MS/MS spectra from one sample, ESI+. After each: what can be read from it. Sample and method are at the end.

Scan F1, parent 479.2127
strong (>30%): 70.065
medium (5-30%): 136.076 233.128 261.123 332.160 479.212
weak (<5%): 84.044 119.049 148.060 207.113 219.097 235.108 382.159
Likely formula C22H30N4O8 ([M+H]+, ion C22H31N4O8+). Likely class: Polypeptides. Observed at 41 s.
Annotated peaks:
  70.065 C4H8N+
  136.076 C8H10NO+
  148.060 C5H10NO4+
  233.128 C13H17N2O2+
  261.123 C14H17N2O3+
  332.160 C17H22N3O4+
  479.212 C22H31N4O8+ precursor
Structure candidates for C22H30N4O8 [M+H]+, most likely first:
  CC(NC(=O)C(Cc1ccc(O)cc1)NC(=O)C1CCCN1)C(=O)NC(CCC(=O)O)C(=O)O (in silico), p=0.21
  other, p=0.79

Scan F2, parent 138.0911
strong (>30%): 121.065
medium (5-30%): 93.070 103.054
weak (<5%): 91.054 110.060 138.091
The ion is C8H12NO+. Likely class: Benzene and substituted derivatives. Observed at 28 s.
Annotated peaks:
  91.054 C7H7+ loss of CH5NO
  93.070 C7H9+ loss of CH3NO
  103.054 C8H7+ loss of H2O + NH3
  110.060 C6H8NO+ loss of C2H4
  121.065 C8H9O+ loss of NH3
  138.091 C8H12NO+ precursor

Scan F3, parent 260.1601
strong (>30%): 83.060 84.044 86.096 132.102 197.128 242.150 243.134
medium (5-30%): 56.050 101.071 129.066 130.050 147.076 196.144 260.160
Likely formula C11H21N3O4 ([M+H]+, ion C11H22N3O4+). Observed at 39 s.
Annotated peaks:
  56.050 C3H6N+
  83.060 C4H7N2+
  84.044 C4H6NO+
  86.096 C5H12N+
  101.071 C4H9N2O+
  129.066 C5H9N2O2+
  130.050 C5H8NO3+
  132.102 C6H14NO2+
  147.076 C5H11N2O3+
  196.144 C10H18N3O+ loss of CH2O2 + H2O
  197.128 C10H17N2O2+ loss of CH5NO2
  242.150 C11H20N3O3+ loss of H2O
  243.134 C11H19N2O4+ loss of NH3
  260.160 C11H22N3O4+ precursor
Structure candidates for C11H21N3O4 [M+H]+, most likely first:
  Gln-Ile, CCC(C)C(NC(=O)C(N)CCC(N)=O)C(=O)O, p=0.10
  Gln-Leu, CC(C)CC(NC(=O)C(N)CCC(N)=O)C(=O)O, p=0.06
  other, p=0.84

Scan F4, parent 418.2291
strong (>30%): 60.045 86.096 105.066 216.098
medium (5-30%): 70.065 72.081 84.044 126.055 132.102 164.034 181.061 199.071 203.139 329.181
Likely formula C17H31N5O7 ([M+H]+, ion C17H32N5O7+). Observed at 36 s.
Annotated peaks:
  60.045 C2H6NO+
  70.065 C4H8N+
  72.081 C4H10N+
  84.044 C4H6NO+
  86.096 C5H12N+
  105.066 C3H9N2O2+
  126.055 C6H8NO2+
  132.102 C6H14NO2+
  164.034 C8H6NO3+
  181.061 C8H9N2O3+
  199.071 C8H11N2O4+
  203.139 C9H19N2O3+
  216.098 C8H14N3O4+
  329.181 C14H25N4O5+ loss of C3H7NO2
Structure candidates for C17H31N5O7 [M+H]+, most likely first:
  CC(C)CC(NC(=O)C(CCC(N)=O)NC(=O)C(N)CO)C(=O)NC(C)C(=O)O (in silico), p=0.15
  other, p=0.85

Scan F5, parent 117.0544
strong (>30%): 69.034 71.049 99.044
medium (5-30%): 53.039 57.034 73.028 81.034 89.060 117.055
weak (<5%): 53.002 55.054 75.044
Level 3: related to the [M+H-H2O]+ ion of Monomethyl glutaric acid, COC(=O)CCCC(=O)O, with -C (-12.0000 Da). Ion formula C5H9O3+. The scaffold is a hypothesis. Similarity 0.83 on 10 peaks. Observed at 12 s.
Annotated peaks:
  53.039 C4H5+ loss of CH2O2 + H2O
  55.054 C4H7+ loss of CH2O3
  57.034 C3H5O+ loss of C2H4O2
  69.034 C4H5O+ loss of CH4O2
  71.049 C4H7O+ loss of CH2O2
  73.028 C3H5O2+ loss of C2H4O
  81.034 C5H5O+ loss of 2 H2O
  99.044 C5H7O2+ loss of H2O
  117.055 C5H9O3+ precursor

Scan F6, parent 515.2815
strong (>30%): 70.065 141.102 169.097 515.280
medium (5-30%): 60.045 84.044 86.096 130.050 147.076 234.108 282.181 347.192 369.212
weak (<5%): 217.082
Likely formula C22H38N6O8 ([M+H]+, ion C22H39N6O8+). Likely class: Polypeptides. Observed at 36 s.
Annotated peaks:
  60.045 C2H6NO+
  70.065 C4H8N+
  84.044 C4H6NO+
  86.096 C5H12N+
  130.050 C5H8NO3+
  141.102 C7H13N2O+
  147.076 C5H11N2O3+
  169.097 C8H13N2O2+
  234.108 C8H16N3O5+
  282.181 C14H24N3O3+
  347.192 C14H27N4O6+
  369.212 C17H29N4O5+
  515.280 C22H39N6O8+ precursor
Structure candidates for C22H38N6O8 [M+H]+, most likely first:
  CC(C)CC(NC(=O)C(C)NC(=O)C1CCCN1)C(=O)NC(CO)C(=O)NC(CCC(N)=O)C(=O)O (in silico), p=0.15
  other, p=0.85

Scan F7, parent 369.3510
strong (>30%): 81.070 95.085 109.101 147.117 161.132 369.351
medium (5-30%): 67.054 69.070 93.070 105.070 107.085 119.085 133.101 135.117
The ion is C27H45+. Likely class: Steroids and steroid derivatives. Observed at 3 s.
Annotated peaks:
  67.054 C5H7+
  69.070 C5H9+
  81.070 C6H9+
  93.070 C7H9+
  95.085 C7H11+
  105.070 C8H9+
  107.085 C8H11+
  109.101 C8H13+
  119.085 C9H11+
  133.101 C10H13+
  135.117 C10H15+
  147.117 C11H15+
  161.132 C12H17+
  369.351 C27H45+ precursor

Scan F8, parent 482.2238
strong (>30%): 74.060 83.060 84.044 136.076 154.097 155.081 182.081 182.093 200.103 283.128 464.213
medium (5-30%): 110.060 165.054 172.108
Likely formula C21H31N5O8 ([M+H]+, ion C21H32N5O8+). Likely class: Polypeptides. Observed at 38 s.
Annotated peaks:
  74.060 C3H8NO+
  83.060 C4H7N2+
  84.044 C4H6NO+
  110.060 C6H8NO+
  136.076 C8H10NO+
  154.097 C7H12N3O+
  155.081 C7H11N2O2+
  165.054 C9H9O3+
  172.108 C7H14N3O2+
  182.081 C9H12NO3+
  182.093 C8H12N3O2+
  200.103 C8H14N3O3+
  283.128 C13H19N2O5+
  464.213 C21H30N5O7+ loss of H2O
Structure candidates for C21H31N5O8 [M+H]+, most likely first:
  CC(NC(=O)C(N)CCC(N)=O)C(=O)NC(C(=O)NC(Cc1ccc(O)cc1)C(=O)O)C(C)O (in silico), p=0.23
  other, p=0.77

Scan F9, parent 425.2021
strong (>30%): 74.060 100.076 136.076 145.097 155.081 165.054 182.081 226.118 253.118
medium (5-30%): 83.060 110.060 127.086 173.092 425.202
Likely formula C19H28N4O7 ([M+H]+, ion C19H29N4O7+). Likely class: Polypeptides. Observed at 35 s.
Annotated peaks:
  74.060 C3H8NO+
  83.060 C4H7N2+
  100.076 C5H10NO+
  110.060 C6H8NO+
  127.086 C6H11N2O+
  136.076 C8H10NO+
  145.097 C6H13N2O2+
  155.081 C7H11N2O2+
  165.054 C9H9O3+
  173.092 C7H13N2O3+
  182.081 C9H12NO3+
  226.118 C10H16N3O3+
  253.118 C12H17N2O4+
  425.202 C19H29N4O7+ precursor
Structure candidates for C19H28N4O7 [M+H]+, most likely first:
  CC(N)C(=O)NC(C(=O)NC(C)C(=O)NC(Cc1ccc(O)cc1)C(=O)O)C(C)O (in silico), p=0.18
  CC(NC(=O)C(C)NC(=O)C(N)C(C)O)C(=O)NC(Cc1ccc(O)cc1)C(=O)O (in silico), p=0.03
  other, p=0.79

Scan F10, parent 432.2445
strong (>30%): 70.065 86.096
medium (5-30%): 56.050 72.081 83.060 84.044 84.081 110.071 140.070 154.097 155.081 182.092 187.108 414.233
Likely formula C18H33N5O7 ([M+H]+, ion C18H34N5O7+). Observed at 41 s.
Annotated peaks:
  56.050 C3H6N+
  70.065 C4H8N+
  72.081 C4H10N+
  83.060 C4H7N2+
  84.044 C4H6NO+
  84.081 C5H10N+
  86.096 C5H12N+
  110.071 C5H8N3+
  140.070 C7H10NO2+
  154.097 C7H12N3O+
  155.081 C7H11N2O2+
  182.092 C8H12N3O2+
  187.108 C8H15N2O3+
  414.233 C18H32N5O6+ loss of H2O
Structure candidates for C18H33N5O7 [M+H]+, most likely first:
  CC(C)CC(NC(=O)C(C)NC(=O)C(NC(=O)C(N)CCC(N)=O)C(C)O)C(=O)O (in silico), p=0.09
  CCC(C)C(NC(=O)C(C)NC(=O)C(NC(=O)C(N)CCC(N)=O)C(C)O)C(=O)O (in silico), p=0.03
  other, p=0.88

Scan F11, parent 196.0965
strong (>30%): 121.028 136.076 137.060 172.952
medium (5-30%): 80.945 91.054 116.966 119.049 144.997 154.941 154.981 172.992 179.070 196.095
The ion is C10H14NO3+. Observed at 41 s.
Annotated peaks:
  91.054 C7H7+
  119.049 C8H7O+ loss of C2H7NO2
  121.028 C7H5O2+ loss of C3H9NO
  136.076 C8H10NO+ loss of C2H4O2
  137.060 C8H9O2+ loss of C2H5NO
  179.070 C10H11O3+ loss of NH3
  196.095 C10H14NO3+ precursor
Structure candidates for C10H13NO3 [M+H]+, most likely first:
  Tyrosine methyl ester, COC(=O)C(N)Cc1ccc(O)cc1, p=0.28
  COC(=O)C(N)CC1C=CC=CC1=O, p=0.03
  other, p=0.69

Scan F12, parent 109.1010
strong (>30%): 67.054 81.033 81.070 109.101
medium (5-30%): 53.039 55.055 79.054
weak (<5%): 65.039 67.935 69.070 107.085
The ion is C8H13+. Observed at 1 s.
Annotated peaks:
  53.039 C4H5+ loss of C4H8
  55.055 C4H7+ loss of C4H6
  65.039 C5H5+ loss of C3H8
  67.054 C5H7+ loss of C3H6
  79.054 C6H7+ loss of C2H6
  81.070 C6H9+ loss of C2H4
  109.101 C8H13+ precursor

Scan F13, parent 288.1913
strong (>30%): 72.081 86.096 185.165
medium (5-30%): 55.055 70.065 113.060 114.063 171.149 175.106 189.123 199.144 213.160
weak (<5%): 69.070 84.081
Likely formula C13H25N3O4 ([M+H]+, ion C13H26N3O4+). Likely class: Polypeptides. Observed at 41 s.
Annotated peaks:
  55.055 C4H7+
  69.070 C5H9+
  70.065 C4H8N+
  72.081 C4H10N+
  86.096 C5H12N+
  113.060 C6H9O2+
  171.149 C9H19N2O+
  185.165 C10H21N2O+
  189.123 C8H17N2O3+ loss of C5H9NO
  199.144 C10H19N2O2+ loss of C3H7NO2
  213.160 C11H21N2O2+ loss of C2H5NO2
Structure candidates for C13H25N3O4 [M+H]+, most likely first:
  Ile-Val-Gly, CCC(C)C(N)C(=O)NC(C(=O)NCC(=O)O)C(C)C, p=0.43
  Val-Ile-Gly, CCC(C)C(NC(=O)C(N)C(C)C)C(=O)NCC(=O)O, p=0.04
  other, p=0.53

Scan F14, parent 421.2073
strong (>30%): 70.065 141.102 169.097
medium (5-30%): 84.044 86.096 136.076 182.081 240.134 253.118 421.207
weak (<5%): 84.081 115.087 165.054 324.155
Likely formula C20H28N4O6 ([M+H]+, ion C20H29N4O6+). Likely class: Polypeptides. Observed at 44 s.
Annotated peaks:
  70.065 C4H8N+
  84.044 C4H6NO+
  84.081 C5H10N+
  86.096 C5H12N+
  115.087 C5H11N2O+
  136.076 C8H10NO+
  141.102 C7H13N2O+
  165.054 C9H9O3+
  169.097 C8H13N2O2+
  182.081 C9H12NO3+
  240.134 C11H18N3O3+
  253.118 C12H17N2O4+
  421.207 C20H29N4O6+ precursor
Structure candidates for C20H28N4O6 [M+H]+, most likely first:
  CC(NC(=O)C(C)NC(=O)C1CCCN1)C(=O)NC(Cc1ccc(O)cc1)C(=O)O (in silico), p=0.22
  other, p=0.78

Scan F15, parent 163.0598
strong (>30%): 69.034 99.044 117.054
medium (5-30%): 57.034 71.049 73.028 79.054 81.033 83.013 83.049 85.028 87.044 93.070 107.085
The ion is C6H11O5+. Observed at 12 s.
Annotated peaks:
  57.034 C3H5O+
  69.034 C4H5O+ loss of C2H6O4
  71.049 C4H7O+ loss of C2H4O4
  73.028 C3H5O2+ loss of C3H6O3
  81.033 C5H5O+ loss of CH6O4
  83.013 C4H3O2+ loss of C2H8O3
  83.049 C5H7O+ loss of CH4O4
  85.028 C4H5O2+ loss of C2H6O3
  87.044 C4H7O2+ loss of C2H4O3
  99.044 C5H7O2+ loss of CH2O2 + H2O
  117.054 C5H9O3+ loss of CH2O2

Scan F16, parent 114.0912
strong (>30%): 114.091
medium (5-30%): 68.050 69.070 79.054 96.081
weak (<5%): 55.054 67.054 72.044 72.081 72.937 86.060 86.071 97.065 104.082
The ion is C6H12NO+. Observed at 27 s.
Annotated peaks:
  55.054 C4H7+ loss of C2H5NO
  67.054 C5H7+ loss of CH5NO
  68.050 C4H6N+ loss of C2H6O
  69.070 C5H9+ loss of CH3NO
  72.044 C3H6NO+ loss of C3H6
  72.081 C4H10N+ loss of C2H2O
  79.054 C6H7+ loss of H2O + NH3
  86.060 C4H8NO+ loss of C2H4
  96.081 C6H10N+ loss of H2O
  97.065 C6H9O+ loss of NH3
  114.091 C6H12NO+ precursor

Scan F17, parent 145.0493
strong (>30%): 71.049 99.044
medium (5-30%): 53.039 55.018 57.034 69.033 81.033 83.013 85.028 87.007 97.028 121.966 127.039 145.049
The ion is C6H9O4+. Observed at 12 s.
Annotated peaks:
  53.039 C4H5+ loss of C2H4O4
  55.018 C3H3O+ loss of C3H6O3
  57.034 C3H5O+ loss of C3H4O3
  69.033 C4H5O+ loss of C2H4O3
  71.049 C4H7O+ loss of C2H2O3
  81.033 C5H5O+ loss of CH2O2 + H2O
  83.013 C4H3O2+ loss of C2H6O2
  85.028 C4H5O2+ loss of C2H4O2
  87.007 C3H3O3+ loss of C3H6O
  97.028 C5H5O2+ loss of CH4O2
  99.044 C5H7O2+ loss of CH2O2
  127.039 C6H7O3+ loss of H2O
  145.049 C6H9O4+ precursor

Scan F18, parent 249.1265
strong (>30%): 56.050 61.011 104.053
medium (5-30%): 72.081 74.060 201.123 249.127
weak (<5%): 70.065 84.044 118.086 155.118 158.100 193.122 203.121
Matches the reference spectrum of met-val. Formula C10H20N2O3S, ion [M+H]+, structure CSCCC(N)C(=O)NC(C(=O)O)C(C)C. Observed at 46 s.
Annotated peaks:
  56.050 C3H6N+
  61.011 C2H5S+
  70.065 C4H8N+
  72.081 C4H10N+ valine immonium
  74.060 C3H8NO+
  84.044 C4H6NO+
  104.053 C4H10NS+
  118.086 C5H12NO2+
  155.118 C8H15N2O+ loss of C2H6O2S
  158.100 C8H16NS+ loss of C2H5NO3
  201.123 C9H17N2O3+ loss of CH4S
  203.121 C9H19N2OS+ loss of CH2O2
  249.127 C10H21N2O3S+ precursor

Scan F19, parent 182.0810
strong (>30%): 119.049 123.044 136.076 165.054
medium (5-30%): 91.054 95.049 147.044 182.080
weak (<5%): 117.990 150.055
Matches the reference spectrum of Tyrosine. Formula C9H11NO3, ion [M+H]+, structure NC(Cc1ccc(O)cc1)C(=O)O. Observed at 18 s.
Annotated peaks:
  91.054 C7H7+ loss of C2H5NO3
  95.049 C6H7O+ loss of C3H5NO2
  119.049 C8H7O+ loss of CH5NO2
  123.044 C7H7O2+ loss of C2H5NO
  136.076 C8H10NO+ loss of CH2O2
  147.044 C9H7O2+ loss of H2O + NH3
  165.054 C9H9O3+ loss of NH3
  182.080 C9H12NO3+ precursor

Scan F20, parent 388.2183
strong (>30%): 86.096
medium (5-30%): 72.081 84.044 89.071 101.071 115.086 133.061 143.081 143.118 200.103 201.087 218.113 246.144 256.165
Likely formula C16H29N5O6 ([M+H]+, ion C16H30N5O6+). Observed at 32 s.
Annotated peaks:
  72.081 C4H10N+
  84.044 C4H6NO+
  86.096 C5H12N+
  89.071 C3H9N2O+
  101.071 C4H9N2O+
  115.086 C5H11N2O+
  133.061 C4H9N2O3+
  143.081 C6H11N2O2+
  143.118 C7H15N2O+
  200.103 C8H14N3O3+
  201.087 C8H13N2O4+
  218.113 C8H16N3O4+
  246.144 C10H20N3O4+
  256.165 C12H22N3O3+
Structure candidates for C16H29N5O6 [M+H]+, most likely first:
  CC(C)CC(NC(=O)C(C)NC(=O)C(C)N)C(=O)NC(CC(N)=O)C(=O)O (in silico), p=0.13
  other, p=0.87

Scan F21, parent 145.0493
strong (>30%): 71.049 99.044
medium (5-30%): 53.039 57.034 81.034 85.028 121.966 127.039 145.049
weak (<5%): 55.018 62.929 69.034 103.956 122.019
The ion is C6H9O4+. Observed at 44 s.
Annotated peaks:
  53.039 C4H5+ loss of C2H4O4
  57.034 C3H5O+ loss of C3H4O3
  71.049 C4H7O+ loss of C2H2O3
  81.034 C5H5O+ loss of CH2O2 + H2O
  85.028 C4H5O2+ loss of C2H4O2
  99.044 C5H7O2+ loss of CH2O2
  127.039 C6H7O3+ loss of H2O
  145.049 C6H9O4+ precursor

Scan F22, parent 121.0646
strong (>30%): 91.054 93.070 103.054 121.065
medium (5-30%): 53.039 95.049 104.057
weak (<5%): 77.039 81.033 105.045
The ion is C8H9O+. Observed at 27 s.
Annotated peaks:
  53.039 C4H5+ loss of C4H4O
  77.039 C6H5+ loss of C2H4O
  91.054 C7H7+ loss of CH2O
  93.070 C7H9+ loss of CO
  95.049 C6H7O+ loss of C2H2
  103.054 C8H7+ loss of H2O
  121.065 C8H9O+ precursor

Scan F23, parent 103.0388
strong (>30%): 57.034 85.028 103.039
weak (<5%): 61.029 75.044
The ion is C4H7O3+. Possibly formed in the source. Observed at 13 s.
Annotated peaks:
  57.034 C3H5O+ loss of CH2O2
  85.028 C4H5O2+ loss of H2O
  103.039 C4H7O3+ precursor

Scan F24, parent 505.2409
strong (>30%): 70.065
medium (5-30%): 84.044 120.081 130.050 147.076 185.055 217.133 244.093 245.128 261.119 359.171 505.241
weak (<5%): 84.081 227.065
Likely formula C23H32N6O7 ([M+H]+, ion C23H33N6O7+). Observed at 45 s.
Annotated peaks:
  70.065 C4H8N+
  84.044 C4H6NO+
  120.081 C8H10N+
  130.050 C5H8NO3+
  147.076 C5H11N2O3+
  185.055 C7H9N2O4+
  217.133 C13H17N2O+
  227.065 C9H11N2O5+
  244.093 C9H14N3O5+
  245.128 C14H17N2O2+
  261.119 C9H17N4O5+
  359.171 C18H23N4O4+
  505.241 C23H33N6O7+ precursor
Structure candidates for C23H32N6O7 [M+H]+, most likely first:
  NC(=O)CCC(NC(=O)C(CC(N)=O)NC(=O)C(Cc1ccccc1)NC(=O)C1CCCN1)C(=O)O (in silico), p=0.22
  other, p=0.78

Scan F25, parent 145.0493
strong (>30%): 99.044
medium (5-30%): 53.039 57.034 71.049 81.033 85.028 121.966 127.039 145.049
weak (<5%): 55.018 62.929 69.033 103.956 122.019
The ion is C6H9O4+. Observed at 33 s.
Annotated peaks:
  53.039 C4H5+ loss of C2H4O4
  55.018 C3H3O+ loss of C3H6O3
  57.034 C3H5O+ loss of C3H4O3
  71.049 C4H7O+ loss of C2H2O3
  81.033 C5H5O+ loss of CH2O2 + H2O
  85.028 C4H5O2+ loss of C2H4O2
  99.044 C5H7O2+ loss of CH2O2
  127.039 C6H7O3+ loss of H2O
  145.049 C6H9O4+ precursor

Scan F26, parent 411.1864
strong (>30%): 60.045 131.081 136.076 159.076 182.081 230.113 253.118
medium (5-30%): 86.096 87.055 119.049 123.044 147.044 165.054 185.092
Likely formula C18H26N4O7 ([M+H]+, ion C18H27N4O7+). Likely class: Polypeptides. Observed at 34 s.
Annotated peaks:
  60.045 C2H6NO+
  86.096 C5H12N+
  87.055 C3H7N2O+
  119.049 C8H7O+
  123.044 C7H7O2+
  131.081 C5H11N2O2+
  136.076 C8H10NO+
  147.044 C9H7O2+
  159.076 C6H11N2O3+
  165.054 C9H9O3+
  182.081 C9H12NO3+
  185.092 C8H13N2O3+
  230.113 C9H16N3O4+
  253.118 C12H17N2O4+
Structure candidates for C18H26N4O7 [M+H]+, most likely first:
  CC(NC(=O)C(N)CO)C(=O)NC(C)C(=O)NC(Cc1ccc(O)cc1)C(=O)O (in silico), p=0.19
  other, p=0.81

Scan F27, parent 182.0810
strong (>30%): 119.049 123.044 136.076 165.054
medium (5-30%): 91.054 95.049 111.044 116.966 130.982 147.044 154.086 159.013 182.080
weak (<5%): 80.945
The ion is C9H12NO3+. Likely class: Carboxylic acids and derivatives. Possibly formed in the source. Observed at 36 s.
Annotated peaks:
  91.054 C7H7+ loss of C2H5NO3
  95.049 C6H7O+ loss of C3H5NO2
  111.044 C6H7O2+ loss of C3H5NO
  119.049 C8H7O+ loss of CH5NO2
  123.044 C7H7O2+ loss of C2H5NO
  136.076 C8H10NO+ loss of CH2O2
  147.044 C9H7O2+ loss of H2O + NH3
  154.086 C8H12NO2+ loss of CO
  165.054 C9H9O3+ loss of NH3
  182.080 C9H12NO3+ precursor

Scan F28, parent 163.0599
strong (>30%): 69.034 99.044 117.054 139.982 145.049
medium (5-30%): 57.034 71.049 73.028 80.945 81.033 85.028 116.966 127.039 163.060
The ion is C6H11O5+. Observed at 37 s.
Annotated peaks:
  57.034 C3H5O+
  69.034 C4H5O+ loss of C2H6O4
  71.049 C4H7O+ loss of C2H4O4
  73.028 C3H5O2+ loss of C3H6O3
  81.033 C5H5O+ loss of CH6O4
  85.028 C4H5O2+ loss of C2H6O3
  99.044 C5H7O2+ loss of CH2O2 + H2O
  117.054 C5H9O3+ loss of CH2O2
  127.039 C6H7O3+ loss of 2 H2O
  145.049 C6H9O4+ loss of H2O
  163.060 C6H11O5+ precursor

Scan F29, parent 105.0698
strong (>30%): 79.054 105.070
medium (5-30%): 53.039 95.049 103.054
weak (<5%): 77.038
The ion is C8H9+. Possibly formed in the source. Observed at 46 s.
Annotated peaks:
  53.039 C4H5+ loss of C4H4
  77.038 C6H5+ loss of C2H4
  79.054 C6H7+ loss of C2H2
  105.070 C8H9+ precursor

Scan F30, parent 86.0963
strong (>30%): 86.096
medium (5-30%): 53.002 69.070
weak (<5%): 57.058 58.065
Likely formula C5H11N ([M+H]+, ion C5H12N+). Observed at 29 s.
Annotated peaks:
  58.065 C3H8N+ loss of C2H4
  69.070 C5H9+ loss of NH3
  86.096 C5H12N+ precursor
Structure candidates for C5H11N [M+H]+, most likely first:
  Piperidine, C1CCNCC1, p=0.19
  pent-1-en-2-amine, C=C(N)CCC, p=0.08
  3-methylbutan-1-imine, CC(C)CC=N, p=0.08
  other, p=0.65

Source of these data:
Source: Mus musculus
Mass spectrometer: Q Exactive
Method: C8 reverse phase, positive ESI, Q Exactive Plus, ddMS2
Material: stomach tissue
Dataset: Mice GIMap Stomach Positive
